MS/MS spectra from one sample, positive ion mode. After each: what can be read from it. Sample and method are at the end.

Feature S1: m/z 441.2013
70.0654	3
72.0813	2
81.0698	2
84.0811	3
105.0698	2
107.0852	2
121.1013	3
145.0284	29	C9H5O2+
177.0547	100	C10H9O3+
178.0571	4
248.1291	3	C14H18NO3+
265.1536	25
-> [M+H]+ of C24H28N2O6. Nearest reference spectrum Diferuloyl putrescine, COc1cc(C=CC(=O)NCCCCNC(=O)C=Cc2ccc(O)c(OC)c2)ccc1O; the fit is partial, so an isomer is as likely. Compound class: Benzenoids > Phenols. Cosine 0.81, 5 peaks. Elutes at 3.7 min.

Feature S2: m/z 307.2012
55.0547	3
83.0856	5	C6H11+
105.0700	1
122.0964	41	C8H12N+
123.0998	1
126.0914	7	C7H12NO+
164.1070	11	C10H14NO+
182.1176	100	C10H16NO2+
183.1213	4
247.1805	18	C15H23N2O+ (C2H4O2 lost)
289.1909	2
307.2011	7	C17H27N2O3+ precursor
-> Best ion formula, uncertain: C17H27N2O3+. Elutes at 4.1 min.

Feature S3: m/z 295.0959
55.0548	1
66.0820	1
67.0546	5	C5H7+
69.0704	2
79.0546	2	C6H7+
81.0700	2	C6H9+
83.0861	1
84.0812	1
91.0544	2	C7H7+
93.0699	3	C7H9+
95.0490	1	C6H7O+
95.0854	2
97.0649	1	C6H9O+
97.1011	1
107.0857	2
121.1016	1
145.1013	2
151.1120	2
207.0803	1	C15H11O+ (C3H4O3 lost)
221.0969	9	C16H13O+ (C2H2O3 lost)
225.0909	14	C15H13O2+ (C3H2O2 lost)
249.0916	13	C17H13O2+ (CH2O2 lost)
249.1640	6
253.0860	14	C16H13O3+ (C2H2O lost)
267.1012	29	C17H15O3+ (CO lost)
277.0869	4	C18H13O3+ (H2O lost)
277.2161	7
295.0963	100	C18H15O4+ precursor
-> The ion is C18H15O4+. Elutes at 4.0 min.

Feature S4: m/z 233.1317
55.9759	2
57.0704	25	C4H9+
58.0052	2
72.0447	10	C3H6NO+
78.0371	6	C2H8NS+
81.0701	2
85.0649	27	C5H9O+
91.0542	2
93.0701	3
98.0276	2
102.0372	16	C4H8NS+
114.0372	3
114.0910	8	C6H12NO+
119.0849	3
128.1377	2
131.0640	12	C5H11N2S+
131.0858	3
132.0479	21	C5H10NOS+
132.1012	2
133.1010	2
145.1008	2
149.0744	48	C5H13N2OS+ (C5H8O lost)
156.1020	100	C8H14NO2+ (C2H7NS lost)
159.1172	2
173.0958	2
173.1326	4
215.1794	3
233.1319	13	C10H21N2O2S+ precursor
-> Ion C10H21N2O2S+, likely [M+H]+ of C10H20N2O2S; structure open. Class: Carboxylic acids and derivatives. Elutes at 3.8 min.
Candidates for C10H20N2O2S [M+H]+, with the chance of each: CCC(C)C(=O)NCCC(=O)NCCS (in silico) 0.15 | other 0.85

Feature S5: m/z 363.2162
54.0201	3
60.0727	3
81.0700	6	C6H9+
84.0811	6
91.0545	5	C7H7+
95.0855	7	C7H11+
105.0699	16	C8H9+
119.0862	5	C9H11+
147.1165	42	C11H15+
157.1021	4
175.1119	100	C12H15O+
176.1152	5
193.1224	89	C12H17O2+
210.1766	4
327.1927	4
345.2060	57	C21H29O4+ (H2O lost)
363.2174	59	C21H31O5+ precursor
-> The ion is C21H31O5+. Elutes at 3.7 min.
Candidates for C21H30O5 [M+H]+, with the chance of each: Poststerone, CC(=O)C1CCC2(O)C3=CC(=O)C4CC(O)C(O)CC4(C)C3CCC12C 0.12 | Chaetopenoid D, CCC(C=CC=CC(=O)OC1C=CC2=CC(O)C(O)CC2(C)C1C)CO 0.11 | other 0.77

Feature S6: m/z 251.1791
50.0487	1
67.0547	1
81.0700	2
95.0858	1
109.1010	1
124.1125	1
135.0807	1
153.0697	2
167.0855	19	C13H11+ (C6H12 lost)
179.0856	1
180.0932	1
181.1020	7	C14H13+ (C5H10 lost)
193.1025	2
195.1171	2
208.1241	7
209.1326	68	C16H17+ (C3H6 lost)
210.1355	2
233.1657	2
251.1795	100	C19H23+ precursor
-> The ion is C19H23+. Elutes at 4.1 min.

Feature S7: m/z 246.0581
60.0900	1
86.0967	1
96.1305	1
105.0696	1
107.0860	1
121.0883	1
131.0854	1
145.0645	1
159.0808	4	C11H11O+ (C2HNOS lost)
160.0748	1
161.0964	1
172.0759	3	C11H10NO+ (C2H2OS lost)
173.0840	2
176.0526	5	C10H10NS+ (C3H2O2 lost)
184.0759	2	C12H10NO+ (CH2OS lost)
186.0912	2	C12H12NO+ (COS lost)
201.0376	4	C12H9OS+ (CH3NO lost)
203.0525	2	C12H11OS+ (HNCO lost)
204.0477	20	C11H10NOS+ (C2H2O lost)
205.0484	1
205.0861	10
212.0706	23	C13H10NO2+ (H2S lost)
213.0775	7	C13H11NO2+•
228.0480	41	C13H10NOS+ (H2O lost)
229.0317	4	C13H9O2S+ (NH3 lost)
229.0518	1
246.0583	100	C13H12NO2S+ precursor
-> Ion C13H12NO2S+, likely [M+H]+ of C13H11NO2S; structure open. Elutes at 3.9 min.

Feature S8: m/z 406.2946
55.0549	1
81.0701	3	C6H9+
93.0699	2	C7H9+
95.0854	4	C7H11+
105.0698	2	C8H9+
107.0856	3	C8H11+
109.1013	2	C8H13+
119.0852	1	C9H11+
121.1013	2	C9H13+
131.0854	2	C10H11+
133.1016	3	C10H13+
135.1165	3	C10H15+
145.1010	2	C11H13+
147.1166	3	C11H15+
157.1008	3	C12H13+
159.1172	4	C12H15+
163.1119	1	C11H15O+
173.1329	2	C13H17+
174.1276	1	C12H16N+
175.1130	1
211.1488	1
225.1643	1
353.2478	5
360.2885	1
370.2750	5	C24H36NO2+ (2 H2O lost)
388.2850	44	C24H38NO3+ (H2O lost)
389.2888	5
406.2955	100	C24H40NO4+ precursor
-> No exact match. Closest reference: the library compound, COC(=O)CCC(C)C1CCC2C3CC(=O)C4CC(O)CCC4(C)C3CCC12C ([M+H]+ 405.2999), shifted by +0.9952 (+N -CH). Formula C24H39NO4, [M+H]+. The scaffold is a hypothesis. Elutes at 3.8 min.

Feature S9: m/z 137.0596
56.9650	1
67.0545	3	C5H7+ (C3H2O2 lost)
69.0338	2	C4H5O+ (C4H4O lost)
79.0544	5	C6H7+ (C2H2O2 lost)
81.0337	1
81.0701	12	C6H9+ (C2O2 lost)
91.0543	3	C7H7+ (CH2O2 lost)
93.0700	1	C7H9+ (CO2 lost)
94.0412	1
95.0494	1	C6H7O+ (C2H2O lost)
95.0857	5
96.0443	1
109.0648	18	C7H9O+ (CO lost)
109.1011	2
119.0499	1
122.0359	3	C7H6O2+•
137.0598	100	C8H9O2+ precursor
-> The ion is C8H9O2+. Elutes at 3.9 min.

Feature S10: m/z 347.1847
91.9107	2
107.0862	2
145.0650	2
145.1015	3
159.0806	13	C11H11O+
159.0938	2
161.0604	13	C10H9O2+
161.0966	3
171.0803	2
173.0960	2
180.1015	2
185.0963	2
187.1118	3
201.0910	100	C13H13O2+
202.0941	3
213.0912	9	C14H13O2+
219.1022	6	C13H15O3+
227.1068	11	C15H15O2+
241.1602	2
265.1583	3
283.1688	10	C19H23O2+ (CH2O2 + H2O lost)
329.1753	53	C20H25O4+ (H2O lost)
329.2125	2
330.1788	3
347.1851	16	C20H27O5+ precursor
-> The ion is C20H27O5+. Class: Prenol lipids. Elutes at 4.0 min.

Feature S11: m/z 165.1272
57.0339	2
67.0546	10	C5H7+ (C6H10O lost)
69.0337	2
69.0700	2
79.0544	9	C6H7+ (C5H10O lost)
81.0700	23	C6H9+ (C5H8O lost)
83.0492	4	C5H7O+ (C6H10 lost)
85.0647	2
91.0542	10	C7H7+ (C4H10O lost)
93.0699	15	C7H9+ (C4H8O lost)
95.0492	2
95.0856	9	C7H11+ (C4H6O lost)
97.0649	7	C6H9O+ (C5H8 lost)
99.0803	2
105.0699	21	C8H9+ (C3H8O lost)
107.0856	14	C8H11+ (C3H6O lost)
109.0650	11	C7H9O+ (C4H8 lost)
109.1012	2
119.0855	19	C9H11+ (C2H6O lost)
120.0809	4
121.1011	25	C9H13+ (C2H4O lost)
123.0804	6	C8H11O+ (C3H6 lost)
123.1169	5	C9H15+ (C2H2O lost)
137.0962	4	C9H13O+ (C2H4 lost)
142.9669	2
147.1168	58	C11H15+ (H2O lost)
148.1200	3
165.1274	100	C11H17O+ precursor
-> The ion is C11H17O+. Class: Organooxygen compounds. Elutes at 4.0 min.

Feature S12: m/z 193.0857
55.0547	21	C4H7+
58.0656	5
81.0336	3
91.0543	6	C7H7+
95.0492	10	C6H7O+ (C5H6O2 lost)
105.0699	12	C8H9+ (C3H4O3 lost)
107.0492	89	C7H7O+ (C4H6O2 lost)
109.1013	3
119.0857	10	C9H11+ (C2H2O3 lost)
121.0285	12	C7H5O2+ (C4H8O lost)
121.0648	5	C8H9O+ (C3H4O2 lost)
132.9367	2
133.0277	3
133.0645	5	C9H9O+ (C2H4O2 lost)
133.1014	12
135.0440	22	C8H7O2+ (C3H6O lost)
147.0806	6	C10H11O+ (CH2O2 lost)
147.1169	17
149.0959	24	C10H13O+ (CO2 lost)
151.0391	46	C8H7O3+ (C3H6 lost)
151.0761	3
152.0424	3
161.0603	3
165.0907	3
175.0754	60	C11H11O2+ (H2O lost)
175.1122	3
175.1490	3
193.0859	100	C11H13O3+ precursor
-> The ion is C11H13O3+. Elutes at 3.9 min.

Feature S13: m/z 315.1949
79.0543	15	C6H7+
90.9917	11
95.0856	19	C7H11+
105.0694	17	C8H9+
107.0495	17	C7H7O+
107.0853	15	C8H11+
119.0860	16	C9H11+
121.1013	18	C9H13+
123.0442	30	C7H7O2+
129.0699	13	C10H9+
131.0859	16	C10H11+
133.0654	16	C9H9O+
133.1011	15	C10H13+
147.0809	15	C10H11O+
149.0600	24	C9H9O2+
149.0959	13	C10H13O+
159.1160	20	C12H15+
173.1336	14
214.0940	14
241.1336	15
254.3047	13
255.0656	12
269.1895	56	C19H25O+ (CH2O2 lost)
297.1844	26	C20H25O2+ (H2O lost)
297.2165	20
315.1980	100	C20H27O3+ precursor
-> The ion is C20H27O3+. Elutes at 3.8 min.

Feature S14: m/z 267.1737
69.0703	3
81.0701	10	C6H9+
83.0858	2
95.0854	10	C7H11+
143.0853	2
145.1015	4	C11H13+
155.0856	5	C12H11+
157.1014	2
167.0858	7	C13H11+
168.0934	4
169.1010	13	C13H13+ (C6H10O lost)
173.0964	13	C12H13O+ (C7H10 lost)
181.1014	8	C14H13+ (C5H10O lost)
183.1172	7	C14H15+ (C5H8O lost)
185.0958	4	C13H13O+ (C6H10 lost)
187.1117	13	C13H15O+ (C6H8 lost)
193.1013	7	C15H13+ (C4H10O lost)
195.1168	7	C15H15+ (C4H8O lost)
197.0958	13	C14H13O+ (C5H10 lost)
199.1125	4	C14H15O+ (C5H8 lost)
207.1171	7	C16H15+ (C3H8O lost)
209.1325	15	C16H17+ (C3H6O lost)
210.1392	5
211.1118	100	C15H15O+ (C4H8 lost)
212.1153	7
225.1279	14	C16H17O+ (C3H6 lost)
249.1636	16	C19H21+ (H2O lost)
267.1743	59	C19H23O+ precursor
-> The ion is C19H23O+. Elutes at 3.8 min.

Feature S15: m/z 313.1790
69.0701	2
81.0699	4	C6H9+
84.0809	11
95.0856	5	C7H11+
109.0652	2
119.0859	3
143.0852	3
145.1016	2
147.0798	2
147.1415	2
169.1011	3
173.0956	19	C12H13O+
183.1170	3
185.0956	3
187.1116	10	C13H15O+
197.0953	9	C14H13O+
199.1115	3
209.1324	15	C16H17+
211.1116	46	C15H15O+
215.8824	3
223.1503	3
225.1278	5	C16H17O+ (C4H8O2 lost)
249.1635	10	C19H21+ (CH2O2 + H2O lost)
267.1490	4
267.1742	100	C19H23O+ (CH2O2 lost)
268.1777	10
295.1710	3
313.1809	11	C20H25O3+ precursor
-> Precursor ion composition C20H25O3+; no structure assigned. Elutes at 3.8 min.

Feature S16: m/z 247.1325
55.0547	1
124.0871	2
131.0850	1
133.1008	1
161.0964	12	C11H13O+ (C4H6O2 lost)
163.0387	5	C9H7O3+ (C6H12 lost)
175.0754	3
177.0550	4	C10H9O3+ (C5H10 lost)
181.0495	8
187.0752	4
201.1274	3
203.1432	3
205.0860	100	C12H13O3+ (C3H6 lost)
206.0901	5
213.0744	3
219.1015	6	C13H15O3+ (C2H4 lost)
229.0503	5
229.1220	5	C15H17O2+ (H2O lost)
247.1326	39	C15H19O3+ precursor
-> The ion is C15H19O3+. Elutes at 3.9 min.

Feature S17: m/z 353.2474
81.0700	7	C6H9+
95.0856	8	C7H11+
105.0700	5	C8H9+
107.0856	8	C8H11+
119.0856	6	C9H11+
123.0804	6	C8H11O+
133.1009	6	C10H13+
143.0856	5	C11H11+
145.1011	11	C11H13+
147.1168	7	C11H15+
157.1013	8	C12H13+
159.1170	8	C12H15+
183.1171	7	C14H15+
185.1325	5	C14H17+
197.1325	12	C15H17+
199.1482	7	C15H19+
211.1482	11	C16H19+
213.1638	5	C16H21+
225.1637	10	C17H21+
227.1435	5	C16H19O+
235.1484	7	C18H19+
243.1380	33	C16H19O2+
253.1577	5
271.1695	10	C18H23O2+ (C6H10 lost)
307.2415	32	C23H31+ (CH2O2 lost)
317.2260	6	C24H29+ (2 H2O lost)
335.2367	26	C24H31O+ (H2O lost)
353.2480	100	C24H33O2+ precursor
-> The ion is C24H33O2+. Class: Steroids and steroid derivatives. Elutes at 4.1 min.

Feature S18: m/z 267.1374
62.0475	1
70.0655	7
91.0542	2
92.8634	2
93.0702	2
107.0491	100	C7H7O+
109.1010	3
121.0650	7	C8H9O+
123.8709	2
133.0648	31	C9H9O+
135.0801	2
145.1003	2
147.0803	17	C10H11O+
159.0805	11	C11H11O+
173.0964	4	C12H13O+ (C6H6O lost)
174.0896	2
185.1348	2
222.1127	2
265.1220	2
267.1380	26	C18H19O2+ precursor
-> The ion is C18H19O2+. Elutes at 3.7 min.

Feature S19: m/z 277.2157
55.0547	8	C4H7+
67.0546	25	C5H7+
69.0701	10	C5H9+
71.0857	6	C5H11+
79.0544	23	C6H7+
81.0701	28	C6H9+
91.0544	7	C7H7+
93.0698	51	C7H9+
95.0855	28	C7H11+
105.0700	10	C8H9+
107.0858	36	C8H11+
109.1017	4	C8H13+
119.0852	6	C9H11+
121.1013	39	C9H13+
131.0851	6	C10H11+
133.1011	18	C10H13+
135.1169	41	C10H15+
145.1007	8	C11H13+
147.1169	9	C11H15+
149.0968	4	C10H13O+
149.1329	19	C11H17+
171.1167	6
259.2046	7
268.0406	5
277.2166	100	C18H29O2+ precursor
-> The ion is C18H29O2+. Class: Fatty Acyls. Elutes at 4.0 min.

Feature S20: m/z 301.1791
81.0701	19	C6H9+
83.0493	16	C5H7O+
93.0698	35	C7H9+
95.0855	16	C7H11+
105.0700	16	C8H9+
119.0856	19	C9H11+
121.1012	28	C9H13+
129.0545	15	C6H9O3+
131.0856	21	C10H11+
133.1012	17	C10H13+
135.0807	37	C9H11O+
145.1013	9	C11H13+
157.1007	28	C12H13+
159.1172	26	C12H15+
171.1168	30	C13H15+
173.1326	22	C13H17+
185.1327	22	C14H17+
186.1399	10	C14H18+•
187.1478	18	C14H19+
195.1171	17	C15H15+
197.1323	9	C15H17+
199.1482	85	C15H19+
203.1443	9
227.1782	8
237.1640	38	C18H21+ (CH2O2 + H2O lost)
255.1746	20	C18H23O+ (CH2O2 lost)
283.1694	20	C19H23O2+ (H2O lost)
301.1801	100	C19H25O3+ precursor
-> The ion is C19H25O3+. Elutes at 4.1 min.

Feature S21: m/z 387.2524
81.0701	16	C6H9+
93.0699	8	C7H9+
95.0856	18	C7H11+
105.0699	7	C8H9+
107.0855	10	C8H11+
109.1008	9	C8H13+
119.0856	18	C9H11+
131.0492	9	C9H7O+
143.0859	8	C11H11+
147.1163	17	C11H15+
159.1163	14	C12H15+
171.1170	9	C13H15+
173.0956	9	C12H13O+
183.1173	9	C14H15+
185.1320	9	C14H17+
195.1175	16	C15H15+
197.1326	17	C15H17+
209.0449	8
209.1323	24	C16H17+
211.1489	9	C16H19+
227.1430	14	C16H19O+
245.1538	8	C16H21O2+
323.2361	19	C23H31O+ (CH2O2 + H2O lost)
333.2216	18	C24H29O+ (3 H2O lost)
341.2484	22	C23H33O2+ (CH2O2 lost)
351.2320	41	C24H31O2+ (2 H2O lost)
369.2431	74	C24H33O3+ (H2O lost)
387.2537	100	C24H35O4+ precursor
-> The ion is C24H35O4+. Class: Steroids and steroid derivatives. Elutes at 3.8 min.

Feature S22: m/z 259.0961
67.0546	3
69.0703	4	C5H9+
103.0542	6	C8H7+
123.0440	100	C7H7O2+
131.0491	40	C9H7O+
149.0600	37	C9H9O2+
157.1015	6	C12H13+
173.1321	5
203.2051	4
240.1979	5
241.0754	4
241.1968	5
-> The ion is C15H15O4+. Elutes at 3.7 min.

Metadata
Sample origin: Mus musculus
Instrument: Q Exactive
Material: feces
Treatment: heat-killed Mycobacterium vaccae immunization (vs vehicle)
Time: day 48
Strain: C57BL/6N
Method: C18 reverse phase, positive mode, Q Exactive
Setting: chronic disruption of rhythms
Social defeat: SHC
Latitude and longitude as deposited: 40.10 N, 107.25 W
Project: ONR Primary - Stool
Accession: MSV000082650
